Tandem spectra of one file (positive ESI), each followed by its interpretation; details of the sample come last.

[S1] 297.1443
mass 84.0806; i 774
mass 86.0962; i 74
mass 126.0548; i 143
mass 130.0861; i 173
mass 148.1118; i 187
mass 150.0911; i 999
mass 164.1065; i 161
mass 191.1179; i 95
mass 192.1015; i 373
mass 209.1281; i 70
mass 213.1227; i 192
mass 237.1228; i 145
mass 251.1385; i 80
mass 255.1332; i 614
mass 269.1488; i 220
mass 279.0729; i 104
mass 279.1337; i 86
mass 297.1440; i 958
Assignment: Likely formula C14H20N2O5 ([M+H]+, ion C14H21N2O5+). Class: Carboxylic acids and derivatives. Confidence 0.77. RT 228 s.
Annotated peaks: 297.1440 = C14H21N2O5+ precursor; 279.1337 = C14H19N2O4+ loss of H2O; 269.1488 = C13H21N2O4+ loss of CO; 255.1332 = C12H19N2O4+ loss of C2H2O; 251.1385 = C13H19N2O3+ loss of CH2O2; 237.1228 = C12H17N2O3+ loss of C2H4O2; 213.1227 = C10H17N2O3+ loss of C4H4O2; 209.1281 = C11H17N2O2+ loss of C3H4O3; 192.1015 = C11H14NO2+ loss of C3H7NO3; 191.1179 = C11H15N2O+ loss of C3H6O4; 164.1065 = C10H14NO+ loss of C4H7NO4; 150.0911 = C9H12NO+ loss of C5H9NO4; 148.1118 = C10H14N+ loss of C4H7NO5; 130.0861 = C6H12NO2+ loss of C8H9NO3; 126.0548 = C6H8NO2+ loss of C8H13NO3; 86.0962 = C5H12N+; 84.0806 = C5H10N+

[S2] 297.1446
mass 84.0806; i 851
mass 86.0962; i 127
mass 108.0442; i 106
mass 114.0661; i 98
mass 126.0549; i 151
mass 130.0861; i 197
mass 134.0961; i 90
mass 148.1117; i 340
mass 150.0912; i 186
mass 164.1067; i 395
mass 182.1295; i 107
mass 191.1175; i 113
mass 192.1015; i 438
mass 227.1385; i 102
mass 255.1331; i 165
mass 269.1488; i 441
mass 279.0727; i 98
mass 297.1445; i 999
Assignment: Likely formula C14H20N2O5 ([M+H]+, ion C14H21N2O5+). Confidence 0.71. RT 225 s.
Annotated peaks: 297.1445 = C14H21N2O5+ precursor; 269.1488 = C13H21N2O4+ loss of CO; 255.1331 = C12H19N2O4+ loss of C2H2O; 227.1385 = C11H19N2O3+ loss of C3H2O2; 192.1015 = C11H14NO2+ loss of C3H7NO3; 191.1175 = C11H15N2O+ loss of C3H6O4; 164.1067 = C10H14NO+ loss of C4H7NO4; 150.0912 = C9H12NO+ loss of C5H9NO4; 148.1117 = C10H14N+ loss of C4H7NO5; 134.0961 = C9H12N+ loss of C5H9NO5; 130.0861 = C6H12NO2+ loss of C8H9NO3; 126.0549 = C6H8NO2+ loss of C8H13NO3; 108.0442 = C6H6NO+ loss of C8H15NO4; 86.0962 = C5H12N+; 84.0806 = C5H10N+

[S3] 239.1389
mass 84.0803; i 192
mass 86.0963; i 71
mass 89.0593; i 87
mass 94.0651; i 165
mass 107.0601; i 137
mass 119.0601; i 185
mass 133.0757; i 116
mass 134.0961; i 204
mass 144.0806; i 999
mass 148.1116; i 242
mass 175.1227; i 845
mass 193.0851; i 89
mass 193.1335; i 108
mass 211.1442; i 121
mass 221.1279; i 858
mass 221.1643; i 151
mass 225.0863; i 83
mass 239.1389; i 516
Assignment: Likely formula C12H18N2O3 ([M+H]+, ion C12H19N2O3+). Confidence 0.73. RT 224 s.
Annotated peaks: 239.1389 = C12H19N2O3+ precursor; 221.1279 = C12H17N2O2+ loss of H2O; 211.1442 = C11H19N2O2+ loss of CO; 193.1335 = C11H17N2O+ loss of CH2O2; 193.0851 = C11H13O3+ loss of CH6N2; 175.1227 = C11H15N2+ loss of CH2O2 + H2O; 148.1116 = C10H14N+ loss of C2H5NO3; 144.0806 = C10H10N+ loss of C2H9NO3; 134.0961 = C9H12N+ loss of C3H7NO3; 133.0757 = C8H9N2+ loss of C4H10O3; 119.0601 = C7H7N2+ loss of C5H12O3; 107.0601 = C6H7N2+ loss of C6H12O3; 94.0651 = C6H8N+ loss of C6H11NO3; 86.0963 = C5H12N+ loss of C7H7NO3; 84.0803 = C5H10N+ loss of C7H9NO3

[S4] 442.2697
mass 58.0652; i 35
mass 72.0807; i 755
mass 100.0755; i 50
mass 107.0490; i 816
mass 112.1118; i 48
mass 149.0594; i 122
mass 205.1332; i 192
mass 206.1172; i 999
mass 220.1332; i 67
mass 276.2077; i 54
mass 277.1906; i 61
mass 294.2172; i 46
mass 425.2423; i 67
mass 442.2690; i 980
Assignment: Likely formula C25H35N3O4 ([M+H]+, ion C25H36N3O4+). Confidence 0.98. RT 228 s.
Possible structures for C25H35N3O4 [M+H]+ (probability): NCCCCN(CCCNC(=O)CCc1ccc(O)cc1)C(=O)CCc1ccc(O)cc1 (in silico) 17%; O=C(CCc1ccc(O)cc1)NCCCCNCCCNC(=O)CCc1ccc(O)cc1 (in silico) 3%; something else 80%
Annotated peaks: 442.2690 = C25H36N3O4+ precursor; 425.2423 = C25H33N2O4+ loss of NH3; 294.2172 = C16H28N3O2+ loss of C9H8O2; 277.1906 = C16H25N2O2+ loss of C9H11NO2; 220.1332 = C13H18NO2+; 206.1172 = C12H16NO2+; 205.1332 = C12H17N2O+; 149.0594 = C9H9O2+; 112.1118 = C7H14N+; 107.0490 = C7H7O+; 100.0755 = C5H10NO+; 72.0807 = C4H10N+

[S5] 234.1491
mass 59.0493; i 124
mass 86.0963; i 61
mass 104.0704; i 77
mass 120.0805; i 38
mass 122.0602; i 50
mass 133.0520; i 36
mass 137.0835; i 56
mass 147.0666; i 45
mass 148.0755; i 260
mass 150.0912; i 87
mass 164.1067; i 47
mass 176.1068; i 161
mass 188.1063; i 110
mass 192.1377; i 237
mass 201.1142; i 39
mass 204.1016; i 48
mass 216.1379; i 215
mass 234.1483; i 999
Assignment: Ion formula C14H20NO2+; adduct and structure open. Confidence 0.97. RT 223 s.
Annotated peaks: 234.1483 = C14H20NO2+ precursor; 216.1379 = C14H18NO+ loss of H2O; 204.1016 = C12H14NO2+ loss of C2H6; 201.1142 = C13H15NO+•; 192.1377 = C12H18NO+ loss of C2H2O; 188.1063 = C12H14NO+ loss of C2H6O; 176.1068 = C11H14NO+ loss of C3H6O; 164.1067 = C10H14NO+ loss of C4H6O; 150.0912 = C9H12NO+ loss of C5H8O; 148.0755 = C9H10NO+ loss of C5H10O; 137.0835 = C8H11NO+•; 133.0520 = C8H7NO+•; 122.0602 = C7H8NO+ loss of C7H12O; 120.0805 = C8H10N+ loss of C6H10O2; 104.0704 = C4H10NO2+ loss of C10H10; 86.0963 = C5H12N+ loss of C9H8O2; 59.0493 = C3H7O+ loss of C11H13NO

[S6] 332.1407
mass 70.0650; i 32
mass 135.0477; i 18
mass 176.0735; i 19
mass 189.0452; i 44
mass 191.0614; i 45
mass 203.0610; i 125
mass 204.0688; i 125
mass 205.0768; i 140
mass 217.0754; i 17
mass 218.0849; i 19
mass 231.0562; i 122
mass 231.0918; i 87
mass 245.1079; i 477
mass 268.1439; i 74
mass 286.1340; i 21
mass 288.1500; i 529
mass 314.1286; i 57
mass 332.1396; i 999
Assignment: Ion formula C17H19FN3O3+; adduct and structure open. Confidence 1.00. RT 224 s.
Annotated peaks: 332.1396 = C17H19FN3O3+ precursor; 314.1286 = C17H17FN3O2+ loss of H2O; 288.1500 = C16H19FN3O+ loss of CO2; 231.0562 = C12H8FN2O2+ loss of C5H11NO; 205.0768 = C11H10FN2O+ loss of C6H9NO2; 191.0614 = C10H8FN2O+ loss of C7H11NO2; 189.0452 = C10H6FN2O+ loss of C7H13NO2; 70.0650 = C4H8N+

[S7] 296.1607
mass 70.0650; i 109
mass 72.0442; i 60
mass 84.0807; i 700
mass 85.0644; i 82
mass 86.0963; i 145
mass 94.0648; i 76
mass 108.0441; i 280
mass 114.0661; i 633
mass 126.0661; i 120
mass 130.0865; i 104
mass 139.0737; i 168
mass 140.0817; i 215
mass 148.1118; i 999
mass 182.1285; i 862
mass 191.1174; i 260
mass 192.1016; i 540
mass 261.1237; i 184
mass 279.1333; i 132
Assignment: No confident match or formula. RT 225 s.

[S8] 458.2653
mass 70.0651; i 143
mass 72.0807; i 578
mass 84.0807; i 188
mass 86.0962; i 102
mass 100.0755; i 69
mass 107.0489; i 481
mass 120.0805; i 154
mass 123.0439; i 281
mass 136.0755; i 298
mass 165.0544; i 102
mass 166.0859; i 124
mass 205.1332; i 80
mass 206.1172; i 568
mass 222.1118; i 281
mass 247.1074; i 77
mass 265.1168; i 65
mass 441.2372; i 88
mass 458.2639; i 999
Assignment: Likely formula C25H35N3O5 ([M+H]+, ion C25H36N3O5+). Confidence 0.93. RT 226 s.
Annotated peaks: 458.2639 = C25H36N3O5+ precursor; 441.2372 = C25H33N2O5+ loss of NH3; 265.1168 = C13H17N2O4+ loss of C12H19NO; 247.1074 = C13H15N2O3+; 222.1118 = C12H16NO3+; 206.1172 = C12H16NO2+; 205.1332 = C12H17N2O+; 166.0859 = C9H12NO2+; 165.0544 = C9H9O3+; 136.0755 = C8H10NO+; 123.0439 = C7H7O2+; 120.0805 = C8H10N+; 107.0489 = C7H7O+; 100.0755 = C5H10NO+; 86.0962 = C5H12N+; 84.0807 = C5H10N+; 72.0807 = C4H10N+; 70.0651 = C4H8N+

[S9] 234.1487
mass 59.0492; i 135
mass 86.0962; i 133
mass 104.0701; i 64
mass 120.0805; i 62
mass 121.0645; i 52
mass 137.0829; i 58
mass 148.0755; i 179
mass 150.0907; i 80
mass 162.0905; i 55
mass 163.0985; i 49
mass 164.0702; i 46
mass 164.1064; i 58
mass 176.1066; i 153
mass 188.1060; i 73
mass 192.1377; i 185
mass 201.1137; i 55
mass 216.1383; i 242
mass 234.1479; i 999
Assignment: Ion formula C14H20NO2+; adduct and structure open. Confidence 0.93. RT 228 s.
Annotated peaks: 234.1479 = C14H20NO2+ precursor; 216.1383 = C14H18NO+ loss of H2O; 201.1137 = C13H15NO+•; 192.1377 = C12H18NO+ loss of C2H2O; 188.1060 = C12H14NO+ loss of C2H6O; 176.1066 = C11H14NO+ loss of C3H6O; 164.1064 = C10H14NO+ loss of C4H6O; 164.0702 = C9H10NO2+ loss of C5H10; 163.0985 = C10H13NO+•; 162.0905 = C10H12NO+ loss of C4H8O; 150.0907 = C9H12NO+ loss of C5H8O; 148.0755 = C9H10NO+ loss of C5H10O; 137.0829 = C8H11NO+•; 121.0645 = C8H9O+ loss of C6H11NO; 120.0805 = C8H10N+ loss of C6H10O2; 104.0701 = C4H10NO2+ loss of C10H10; 86.0962 = C5H12N+ loss of C9H8O2; 59.0492 = C3H7O+ loss of C11H13NO

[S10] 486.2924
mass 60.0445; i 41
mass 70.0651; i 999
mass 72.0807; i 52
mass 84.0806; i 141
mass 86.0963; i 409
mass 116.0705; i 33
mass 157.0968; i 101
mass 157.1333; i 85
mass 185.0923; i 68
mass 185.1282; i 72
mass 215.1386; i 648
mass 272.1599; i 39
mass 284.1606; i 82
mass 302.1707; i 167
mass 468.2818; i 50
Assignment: Likely formula C22H39N5O7 ([M+H]+, ion C22H40N5O7+). Confidence 0.97. RT 223 s.
Possible structures for C22H39N5O7 [M+H]+ (probability): CC(C)CC(NC(=O)C(C)N)C(=O)NC(CO)C(=O)N1CCCC1C(=O)NC(C(=O)O)C(C)C (in silico) 6%; CC(C)CC(N)C(=O)NC(C)C(=O)NC(CO)C(=O)N1CCCC1C(=O)NC(C(=O)O)C(C)C (in silico) 6%; something else 88%
Annotated peaks: 468.2818 = C22H38N5O6+ loss of H2O; 302.1707 = C13H24N3O5+ loss of C9H16N2O2; 284.1606 = C13H22N3O4+; 215.1386 = C10H19N2O3+; 185.1282 = C9H17N2O2+; 185.0923 = C8H13N2O3+; 157.1333 = C8H17N2O+; 157.0968 = C7H13N2O2+; 86.0963 = C5H12N+; 84.0806 = C5H10N+; 72.0807 = C4H10N+; 70.0651 = C4H8N+; 60.0445 = C2H6NO+

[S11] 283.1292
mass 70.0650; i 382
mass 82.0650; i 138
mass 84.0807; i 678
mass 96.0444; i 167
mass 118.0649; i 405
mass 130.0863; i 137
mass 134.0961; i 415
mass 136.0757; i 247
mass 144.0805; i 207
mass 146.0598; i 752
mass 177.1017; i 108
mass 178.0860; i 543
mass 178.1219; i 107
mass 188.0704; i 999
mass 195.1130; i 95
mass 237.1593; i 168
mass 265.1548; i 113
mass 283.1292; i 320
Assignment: Likely formula C13H18N2O5 ([M+H]+, ion C13H19N2O5+). Confidence 0.94. RT 224 s.
Annotated peaks: 283.1292 = C13H19N2O5+ precursor; 195.1130 = C10H15N2O2+ loss of C3H4O3; 188.0704 = C11H10NO2+ loss of C2H9NO3; 178.1219 = C11H16NO+ loss of C2H3NO4; 178.0860 = C10H12NO2+ loss of C3H7NO3; 177.1017 = C10H13N2O+ loss of C3H6O4; 146.0598 = C9H8NO+ loss of C4H11NO4; 144.0805 = C10H10N+ loss of C3H9NO5; 136.0757 = C8H10NO+ loss of C5H9NO4; 134.0961 = C9H12N+ loss of C4H7NO5; 130.0863 = C6H12NO2+ loss of C7H7NO3; 118.0649 = C8H8N+ loss of C5H11NO5; 96.0444 = C5H6NO+ loss of C8H13NO4; 84.0807 = C5H10N+ loss of C8H9NO5; 82.0650 = C5H8N+; 70.0650 = C4H8N+

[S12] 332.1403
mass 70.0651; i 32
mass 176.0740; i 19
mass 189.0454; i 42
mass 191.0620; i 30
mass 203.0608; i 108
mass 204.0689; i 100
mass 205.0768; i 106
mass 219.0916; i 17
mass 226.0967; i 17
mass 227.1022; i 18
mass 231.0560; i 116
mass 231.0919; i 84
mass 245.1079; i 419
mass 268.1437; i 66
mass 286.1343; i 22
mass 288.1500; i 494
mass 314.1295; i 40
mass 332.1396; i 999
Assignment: Likely formula C17H18FN3O3 ([M+H]+, ion C17H19FN3O3+). Confidence 0.98. RT 228 s.
Annotated peaks: 332.1396 = C17H19FN3O3+ precursor; 314.1295 = C17H17FN3O2+ loss of H2O; 288.1500 = C16H19FN3O+ loss of CO2; 286.1343 = C16H17FN3O+ loss of CH2O2; 268.1437 = C16H18N3O+ loss of CHFO2; 231.0560 = C12H8FN2O2+ loss of C5H11NO; 205.0768 = C11H10FN2O+ loss of C6H9NO2; 191.0620 = C10H8FN2O+ loss of C7H11NO2; 189.0454 = C10H6FN2O+ loss of C7H13NO2; 70.0651 = C4H8N+

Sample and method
Species: Mus musculus
Acquired on: Q Exactive
Material: feces
Method: Q Exactive
Strain: C57BL/6J
Title: Hyperglycemic Gut Antibiotic Resilience
